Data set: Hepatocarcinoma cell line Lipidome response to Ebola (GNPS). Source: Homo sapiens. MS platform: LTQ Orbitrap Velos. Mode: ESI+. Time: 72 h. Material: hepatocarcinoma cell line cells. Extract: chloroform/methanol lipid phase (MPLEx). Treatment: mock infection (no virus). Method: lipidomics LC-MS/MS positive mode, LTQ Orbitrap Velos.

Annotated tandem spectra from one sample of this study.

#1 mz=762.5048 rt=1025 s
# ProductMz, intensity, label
621.488, 100, C41H65O4+
577.519, 14, C37H69O4+
184.073, 11, C5H15NO4P+
237.222, 10, C16H29O+
95.085, 9, C7H11+
311.258, 9, C19H35O3+
121.101, 8, C9H13+
135.117, 8, C10H15+
131.086, 8, C10H11+
91.054, 7, C7H7+
93.070, 6, C7H9+
119.086, 6, C9H11+
109.101, 6, C8H13+
105.070, 5, C8H9+
Call: Ion formula C43H73NO8P+; adduct and structure open.

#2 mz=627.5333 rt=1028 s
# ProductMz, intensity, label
341.305, 100, C21H41O3+
627.535, 66, C41H71O4+ precursor
339.290, 65, C21H39O3+
95.085, 57, C7H11+
121.101, 38, C9H13+
109.101, 38, C8H13+
93.070, 33, C7H9+
107.085, 29, C8H11+
135.117, 25, C10H15+
91.054, 21, C7H7+
97.101, 20, C7H13+
123.117, 17, C9H15+
119.086, 17, C9H11+
105.070, 16, C8H9+
Call: C41H71O4+; most likely C41H72O5 as [M+H-H2O]+. No structure assigned.

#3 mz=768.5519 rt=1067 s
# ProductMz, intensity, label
184.075, 100, C12H10NO+
709.498, 13, 
708.574, 10, 
584.532, 2, 
707.885, 2, 
Call: C43H79NO8P+; most likely C43H78NO8P as [M+H]+. No structure assigned.
